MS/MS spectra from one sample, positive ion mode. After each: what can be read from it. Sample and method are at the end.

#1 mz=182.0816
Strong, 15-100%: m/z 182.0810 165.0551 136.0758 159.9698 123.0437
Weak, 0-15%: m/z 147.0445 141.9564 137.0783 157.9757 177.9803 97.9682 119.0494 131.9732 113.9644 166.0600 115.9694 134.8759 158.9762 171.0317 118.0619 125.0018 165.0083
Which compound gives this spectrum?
Tyrosine, C9H11NO3, [M+H]+, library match (level 2). SMILES NC(Cc1ccc(O)cc1)C(=O)O Regioisomers cannot be ruled out by MS2. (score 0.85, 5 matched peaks). Retention 0.5 min.
Peak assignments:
119.0494 C8H7O+ loss of CH5NO2
123.0437 C7H7O2+ loss of C2H5NO
136.0758 C8H10NO+ loss of CH2O2
147.0445 C9H7O2+ loss of H2O + NH3
165.0551 C9H9O3+ loss of NH3
182.0810 C9H12NO3+ (precursor)

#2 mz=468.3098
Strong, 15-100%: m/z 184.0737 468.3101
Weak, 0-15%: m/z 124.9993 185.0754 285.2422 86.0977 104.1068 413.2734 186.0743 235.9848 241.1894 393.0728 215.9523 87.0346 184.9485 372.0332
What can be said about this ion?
Ion formula C22H47NO7P+; adduct and structure open. (p = 1.00). Retention 6.2 min.
Peak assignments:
124.9993 C2H6O4P+
184.0737 C5H15NO4P+
468.3101 C22H47NO7P+ (precursor)

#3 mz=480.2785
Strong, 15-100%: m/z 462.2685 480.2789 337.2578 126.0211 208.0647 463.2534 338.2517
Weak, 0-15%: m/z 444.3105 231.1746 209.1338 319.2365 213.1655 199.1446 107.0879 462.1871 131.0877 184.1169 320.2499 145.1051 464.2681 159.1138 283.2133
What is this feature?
Ion formula C26H42NO5S+; adduct and structure open. Possibly formed in the source. (p = 0.99). Retention 4.2 min.
Peak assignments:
126.0211 C2H8NO3S+
145.1051 C8H17S+
208.0647 C7H14NO4S+
231.1746 C16H23O+
338.2517 C20H36NOS+ loss of C6H6O4
462.2685 C26H40NO4S+ loss of H2O
480.2789 C26H42NO5S+ (precursor)

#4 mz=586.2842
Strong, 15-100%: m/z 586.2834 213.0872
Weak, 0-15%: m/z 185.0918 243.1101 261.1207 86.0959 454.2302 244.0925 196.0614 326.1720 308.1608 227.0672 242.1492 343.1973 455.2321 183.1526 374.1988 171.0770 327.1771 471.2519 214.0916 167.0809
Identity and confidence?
Ion C24H40N7O10+, likely [M+H]+ of C24H39N7O10; structure open. (p = 0.98). Retention 1.5 min.
Possible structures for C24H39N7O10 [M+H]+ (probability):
CC(C)CC(NC(=O)C1CCCN1C(=O)C(N)CC(=O)O)C(=O)NC(CCC(N)=O)C(=O)NC(CC(N)=O)C(=O)O (in silico): 12%
other: 88%
Peak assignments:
86.0959 C5H12N+
167.0809 C8H11N2O2+
171.0770 C7H11N2O3+
185.0918 C8H13N2O3+
213.0872 C9H13N2O4+
242.1492 C11H20N3O3+
243.1101 C11H17NO5+•
244.0925 C9H14N3O5+
326.1720 C15H24N3O5+
454.2302 C20H32N5O7+ loss of C4H8N2O3
586.2834 C24H40N7O10+ (precursor)

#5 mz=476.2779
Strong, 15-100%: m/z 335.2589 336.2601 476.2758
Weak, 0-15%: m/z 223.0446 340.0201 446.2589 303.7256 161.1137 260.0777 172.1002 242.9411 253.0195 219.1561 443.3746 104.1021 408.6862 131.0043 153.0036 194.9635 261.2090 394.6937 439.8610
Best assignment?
Lipid: LPE 18:3 (C23H42NO7P, [M+H]+). Retention 6.3 min.
Peak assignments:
335.2589 C21H35O3+ loss of C2H8NO4P
476.2758 C23H43NO7P+ (precursor)

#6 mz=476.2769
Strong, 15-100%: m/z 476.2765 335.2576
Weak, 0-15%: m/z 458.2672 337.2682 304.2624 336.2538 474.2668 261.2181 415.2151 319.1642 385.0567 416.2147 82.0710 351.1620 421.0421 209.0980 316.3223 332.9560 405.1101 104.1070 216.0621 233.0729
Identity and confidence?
[M+H]+ of LPE 18:3, C23H42NO7P (rule-based lipid annotation). Retention 6.4 min.
Peak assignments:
335.2576 C21H35O3+ loss of C2H8NO4P
336.2538 C20H34NO3+ loss of C3H9O4P
458.2672 C23H41NO6P+ loss of H2O
476.2765 C23H43NO7P+ (precursor)

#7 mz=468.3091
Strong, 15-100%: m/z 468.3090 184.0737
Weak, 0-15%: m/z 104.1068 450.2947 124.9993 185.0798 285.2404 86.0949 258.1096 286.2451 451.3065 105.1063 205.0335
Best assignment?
LPC 14:0, C22H46NO7P, [M+H]+; lysophosphatidylcholine by its class-specific fragments. Retention 6.4 min.
Peak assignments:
104.1068 C5H14NO+
124.9993 C2H6O4P+
184.0737 C5H15NO4P+
468.3090 C22H47NO7P+ (precursor)

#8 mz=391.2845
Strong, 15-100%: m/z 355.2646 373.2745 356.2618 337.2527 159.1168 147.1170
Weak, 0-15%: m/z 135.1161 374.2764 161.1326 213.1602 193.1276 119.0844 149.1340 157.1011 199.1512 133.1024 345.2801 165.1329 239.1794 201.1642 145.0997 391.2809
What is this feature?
Ion formula C24H39O4+; adduct and structure open. (p = 1.00). Retention 4.7 min.
Peak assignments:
135.1161 C10H15+
147.1170 C11H15+
157.1011 C12H13+
159.1168 C12H15+
161.1326 C12H17+
201.1642 C15H21+ loss of C9H18O4
337.2527 C24H33O+ loss of 3 H2O
345.2801 C23H37O2+ loss of CH2O2
355.2646 C24H35O2+ loss of 2 H2O
373.2745 C24H37O3+ loss of H2O
391.2809 C24H39O4+ (precursor)

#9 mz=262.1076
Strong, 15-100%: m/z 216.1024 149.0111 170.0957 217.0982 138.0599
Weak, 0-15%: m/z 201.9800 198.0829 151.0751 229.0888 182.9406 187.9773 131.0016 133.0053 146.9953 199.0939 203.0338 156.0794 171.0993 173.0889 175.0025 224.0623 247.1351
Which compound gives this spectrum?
Ion formula C14H16NO4+; adduct and structure open. (p = 0.95). Retention 3.1 min.
Peak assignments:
151.0751 C9H11O2+ loss of C5H5NO2
170.0957 C12H12N+ loss of C2H4O4
203.0338 C11H7O4+ loss of C3H9N
216.1024 C13H14NO2+ loss of CH2O2

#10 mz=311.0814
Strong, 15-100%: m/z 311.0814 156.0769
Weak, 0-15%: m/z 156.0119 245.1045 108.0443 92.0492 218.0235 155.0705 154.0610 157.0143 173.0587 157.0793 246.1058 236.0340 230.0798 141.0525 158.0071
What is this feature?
[M+H]+ of C12H14N4O4S: Sulfadimethoxine, COc1cc(NS(=O)(=O)c2ccc(N)cc2)nc(OC)n1, or an isomer much like it. (p = 1.00). Retention 3.2 min.
Possible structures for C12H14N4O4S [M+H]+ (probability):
Sulfadimethoxine, COc1cc(NS(=O)(=O)c2ccc(N)cc2)nc(OC)n1: 40%
sulphamoprine, COc1cc(OC)nc(NS(=O)(=O)c2ccc(N)cc2)n1: 9%
Sulfadoxine, COc1ncnc(NS(=O)(=O)c2ccc(N)cc2)c1OC: 5%
other: 46%
Peak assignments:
92.0492 C6H6N+
108.0443 C6H6NO+
154.0610 C6H8N3O2+ loss of C6H7NO2S
155.0705 C8H11O3+ loss of C4H4N4OS
156.0119 C6H6NO2S+ loss of C6H9N3O2
156.0769 C6H10N3O2+ loss of C6H5NO2S
218.0235 C6H8N3O4S+ loss of C6H7N
311.0814 C12H15N4O4S+ (precursor)

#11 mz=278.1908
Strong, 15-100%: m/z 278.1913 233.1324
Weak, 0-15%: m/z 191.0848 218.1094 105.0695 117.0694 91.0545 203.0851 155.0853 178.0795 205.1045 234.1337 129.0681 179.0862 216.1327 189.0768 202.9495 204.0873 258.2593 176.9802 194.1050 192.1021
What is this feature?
Ion formula C20H24N+; adduct and structure open. (p = 1.00). Retention 4.4 min.
Peak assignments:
91.0545 C7H7+ loss of C13H17N
105.0695 C8H9+ loss of C12H15N
117.0694 C9H9+ loss of C11H15N
155.0853 C12H11+ loss of C8H13N
179.0862 C14H11+ loss of C6H13N
191.0848 C15H11+ loss of C5H13N
218.1094 C17H14+•
233.1324 C18H17+ loss of C2H7N
278.1913 C20H24N+ (precursor)

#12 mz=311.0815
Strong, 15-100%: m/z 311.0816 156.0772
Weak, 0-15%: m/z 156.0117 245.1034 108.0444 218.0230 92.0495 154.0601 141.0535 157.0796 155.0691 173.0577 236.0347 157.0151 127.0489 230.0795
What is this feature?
[M+H]+ of C12H14N4O4S: Sulfadimethoxine, COc1cc(NS(=O)(=O)c2ccc(N)cc2)nc(OC)n1, or an isomer much like it. (p = 1.00). Retention 3.3 min.
Possible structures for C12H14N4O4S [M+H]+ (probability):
Sulfadimethoxine, COc1cc(NS(=O)(=O)c2ccc(N)cc2)nc(OC)n1: 40%
sulphamoprine, COc1cc(OC)nc(NS(=O)(=O)c2ccc(N)cc2)n1: 9%
Sulfadoxine, COc1ncnc(NS(=O)(=O)c2ccc(N)cc2)c1OC: 5%
other: 46%
Peak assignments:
92.0495 C6H6N+
108.0444 C6H6NO+
156.0117 C6H6NO2S+ loss of C6H9N3O2
156.0772 C6H10N3O2+ loss of C6H5NO2S
218.0230 C6H8N3O4S+ loss of C6H7N
245.1034 C12H13N4O2+ loss of H2O2S
311.0816 C12H15N4O4S+ (precursor)

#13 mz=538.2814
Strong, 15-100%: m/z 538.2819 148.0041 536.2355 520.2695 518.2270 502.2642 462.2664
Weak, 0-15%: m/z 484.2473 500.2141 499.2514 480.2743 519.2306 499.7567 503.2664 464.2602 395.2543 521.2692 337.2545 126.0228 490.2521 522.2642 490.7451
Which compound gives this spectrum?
Ion C26H45NNaO7S+, likely [M+Na]+ of C26H45NO7S; structure open. (p = 0.98). Retention 3.5 min.
Peak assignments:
126.0228 C2H8NO3S+
148.0041 C2H7NNaO3S+
337.2545 C19H38NaOS+
480.2743 C24H43NNaO5S+ loss of C2H2O2
520.2695 C26H43NNaO6S+ loss of H2O
538.2819 C26H45NNaO7S+ (precursor)

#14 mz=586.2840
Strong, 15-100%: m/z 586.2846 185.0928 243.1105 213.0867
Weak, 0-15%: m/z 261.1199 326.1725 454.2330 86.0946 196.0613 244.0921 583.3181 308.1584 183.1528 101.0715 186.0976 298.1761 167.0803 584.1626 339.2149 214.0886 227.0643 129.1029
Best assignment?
Ion C24H40N7O10+, likely [M+H]+ of C24H39N7O10; structure open. (p = 0.93). Retention 1.5 min.
Possible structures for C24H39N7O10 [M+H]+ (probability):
CC(C)CC(NC(=O)C1CCCN1C(=O)C(N)CC(=O)O)C(=O)NC(CCC(N)=O)C(=O)NC(CC(N)=O)C(=O)O (in silico): 12%
other: 88%
Peak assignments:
101.0715 C4H9N2O+
129.1029 C6H13N2O+
167.0803 C6H9N5O+•
185.0928 C8H13N2O3+
213.0867 C9H13N2O4+
243.1105 C11H17NO5+•
244.0921 C9H14N3O5+
261.1199 C9H17N4O5+
298.1761 C14H24N3O4+
339.2149 C15H27N6O3+
454.2330 C23H30N6O4+•
586.2846 C24H40N7O10+ (precursor)

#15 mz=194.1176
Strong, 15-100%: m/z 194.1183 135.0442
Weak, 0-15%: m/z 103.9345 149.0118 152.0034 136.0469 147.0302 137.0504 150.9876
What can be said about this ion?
Ion formula C11H16NO2+; adduct and structure open. (p = 0.92). Retention 1.4 min.
Peak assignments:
135.0442 C8H7O2+ loss of C3H9N
194.1183 C11H16NO2+ (precursor)

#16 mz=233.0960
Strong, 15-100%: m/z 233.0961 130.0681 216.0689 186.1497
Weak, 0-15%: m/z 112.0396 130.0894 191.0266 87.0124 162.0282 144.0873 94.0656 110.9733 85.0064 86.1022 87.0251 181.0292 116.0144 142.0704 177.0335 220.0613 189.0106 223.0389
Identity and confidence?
Ion formula C9H17N2O3S+; adduct and structure open. (p = 0.95). Retention 1.7 min.
Peak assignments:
94.0656 C6H8N+ loss of C3H9NO3S
112.0396 C5H6NO2+ loss of C4H11NOS
130.0681 C6H12NS+ loss of C3H5NO3
177.0335 C5H9N2O3S+ loss of C4H8
216.0689 C9H14NO3S+ loss of NH3
233.0961 C9H17N2O3S+ (precursor)

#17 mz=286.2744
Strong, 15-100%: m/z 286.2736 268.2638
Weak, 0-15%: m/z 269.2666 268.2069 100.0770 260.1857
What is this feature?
Ion C17H36NO2+, likely [M+H]+ of C17H35NO2; structure open. (p = 0.91). Retention 6.0 min.
Peak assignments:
268.2638 C17H34NO+ loss of H2O
286.2736 C17H36NO2+ (precursor)

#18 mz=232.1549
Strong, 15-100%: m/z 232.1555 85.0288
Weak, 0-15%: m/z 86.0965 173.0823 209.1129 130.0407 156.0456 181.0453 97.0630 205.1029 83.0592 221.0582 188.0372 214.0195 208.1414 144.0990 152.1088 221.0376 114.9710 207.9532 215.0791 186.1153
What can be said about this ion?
Ion formula C11H22NO4+; adduct and structure open. (p = 0.97). Retention 1.5 min.
Peak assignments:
85.0288 C4H5O2+ loss of C7H17NO2
86.0965 C5H12N+ loss of C6H10O4
232.1555 C11H22NO4+ (precursor)

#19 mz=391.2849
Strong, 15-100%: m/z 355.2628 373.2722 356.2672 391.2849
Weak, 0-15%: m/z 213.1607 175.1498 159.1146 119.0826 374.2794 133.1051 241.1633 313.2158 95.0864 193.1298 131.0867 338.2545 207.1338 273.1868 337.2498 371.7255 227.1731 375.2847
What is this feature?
Ion formula C24H39O4+; adduct and structure open. (p = 1.00). Retention 5.3 min.
Peak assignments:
95.0864 C7H11+
313.2158 C21H29O2+ loss of C3H10O2
355.2628 C24H35O2+ loss of 2 H2O
391.2849 C24H39O4+ (precursor)

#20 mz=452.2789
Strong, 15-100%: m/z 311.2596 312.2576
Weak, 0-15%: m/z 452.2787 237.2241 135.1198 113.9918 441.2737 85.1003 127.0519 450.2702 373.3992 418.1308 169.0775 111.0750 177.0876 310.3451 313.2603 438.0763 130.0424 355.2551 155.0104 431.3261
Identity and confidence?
Fragments are those of a lysophosphatidylethanolamine. Mass fits LPE 16:1, C21H42NO7P, as [M+H]+. Retention 6.4 min.
Peak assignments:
85.1003 C6H13+
127.0519 C3H12O3P+
452.2787 C21H43NO7P+ (precursor)

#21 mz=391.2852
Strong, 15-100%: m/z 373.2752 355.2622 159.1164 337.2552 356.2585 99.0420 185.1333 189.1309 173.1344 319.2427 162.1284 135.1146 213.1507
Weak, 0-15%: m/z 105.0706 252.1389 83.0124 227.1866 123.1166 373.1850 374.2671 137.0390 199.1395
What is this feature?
Ion formula C24H39O4+; adduct and structure open. (p = 0.99). Retention 4.7 min.
Peak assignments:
83.0124 C4H3O2+
105.0706 C8H9+
123.1166 C9H15+
159.1164 C12H15+
185.1333 C14H17+
319.2427 C24H31+ loss of H8O4
355.2622 C24H35O2+ loss of 2 H2O
373.2752 C24H37O3+ loss of H2O

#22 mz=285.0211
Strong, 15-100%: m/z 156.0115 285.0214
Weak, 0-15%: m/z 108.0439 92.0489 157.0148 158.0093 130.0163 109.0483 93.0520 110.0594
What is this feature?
Sulfachloropyridazine, C10H9ClN4O2S, [M+H]+, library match (level 2). SMILES Nc1ccc(S(=O)(=O)Nc2ccc(Cl)nn2)cc1 The isomer Sulfaclozine (Nc1ccc(S(=O)(=O)Nc2cncc(Cl)n2)cc1) fits about as well. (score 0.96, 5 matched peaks). Retention 2.4 min.
Peak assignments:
92.0489 C6H6N+ loss of C4H4ClN3O2S
108.0439 C6H6NO+ loss of C4H4ClN3OS
110.0594 C6H8NO+ loss of C4H2ClN3OS
130.0163 C4H5ClN3+ loss of C6H5NO2S
156.0115 C6H6NO2S+ loss of C4H4ClN3
285.0214 C10H10ClN4O2S+ (precursor)

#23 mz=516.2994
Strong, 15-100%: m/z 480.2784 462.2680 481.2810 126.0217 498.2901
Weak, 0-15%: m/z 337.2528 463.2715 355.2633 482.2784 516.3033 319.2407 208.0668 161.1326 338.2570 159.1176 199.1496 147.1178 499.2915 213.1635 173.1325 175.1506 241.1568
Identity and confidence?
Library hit: taurohyocholic acid; C26H45NO7S; [M+H]+; CC(CCC(=O)NCCS(=O)(=O)O)C1CCC2C3C(O)C(O)C4CC(O)CCC4(C)C3CCC12C. Alternative with the same formula: Taurocholic acid (CC(CCC(=O)NCCS(=O)(=O)O)C1CCC2C3C(O)CC4CC(O)CCC4(C)C3CC(O)C12C). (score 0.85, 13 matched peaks). Retention 3.6 min.
Peak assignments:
126.0217 C2H8NO3S+
337.2528 C24H33O+ loss of C2H13NO6S
355.2633 C24H35O2+ loss of C2H11NO5S
462.2680 C26H40NO4S+ loss of 3 H2O
480.2784 C26H42NO5S+ loss of 2 H2O
498.2901 C26H44NO6S+ loss of H2O
516.3033 C26H46NO7S+ (precursor)

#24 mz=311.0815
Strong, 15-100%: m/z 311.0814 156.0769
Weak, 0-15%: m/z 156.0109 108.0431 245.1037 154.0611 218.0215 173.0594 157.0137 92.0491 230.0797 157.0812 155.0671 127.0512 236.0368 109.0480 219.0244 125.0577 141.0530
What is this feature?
[M+H]+ of C12H14N4O4S: Sulfadimethoxine, COc1cc(NS(=O)(=O)c2ccc(N)cc2)nc(OC)n1, or an isomer much like it. (p = 1.00). Retention 3.3 min.
Possible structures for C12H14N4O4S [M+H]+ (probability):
Sulfadimethoxine, COc1cc(NS(=O)(=O)c2ccc(N)cc2)nc(OC)n1: 40%
sulphamoprine, COc1cc(OC)nc(NS(=O)(=O)c2ccc(N)cc2)n1: 9%
Sulfadoxine, COc1ncnc(NS(=O)(=O)c2ccc(N)cc2)c1OC: 5%
other: 46%
Peak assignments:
92.0491 C6H6N+
108.0431 C4H4N4+•
154.0611 C6H8N3O2+ loss of C6H7NO2S
156.0109 C6H6NO2S+ loss of C6H9N3O2
156.0769 C6H10N3O2+ loss of C6H5NO2S
245.1037 C12H13N4O2+ loss of H2O2S
311.0814 C12H15N4O4S+ (precursor)

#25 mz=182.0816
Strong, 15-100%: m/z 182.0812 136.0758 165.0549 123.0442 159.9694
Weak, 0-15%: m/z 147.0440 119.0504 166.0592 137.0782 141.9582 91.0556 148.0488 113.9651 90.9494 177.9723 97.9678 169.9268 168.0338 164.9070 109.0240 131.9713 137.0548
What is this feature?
Putatively Tyrosine (C9H11NO3, [M+H]+): c1(CC(N)C(=O)O)ccc(O)cc1 A positional isomer or stereoisomer could give the same spectrum. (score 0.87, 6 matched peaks). Retention 0.5 min.
Peak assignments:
123.0442 C7H7O2+ loss of C2H5NO
136.0758 C8H10NO+ loss of CH2O2
147.0440 C9H7O2+ loss of H2O + NH3
165.0549 C9H9O3+ loss of NH3
182.0812 C9H12NO3+ (precursor)

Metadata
Species: Mus musculus
Instrument: maXis
Preparation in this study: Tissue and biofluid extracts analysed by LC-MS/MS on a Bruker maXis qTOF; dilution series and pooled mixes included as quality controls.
Sample metadata: material: small intestine; treatment: poly I:C, no Streptococcus
Project: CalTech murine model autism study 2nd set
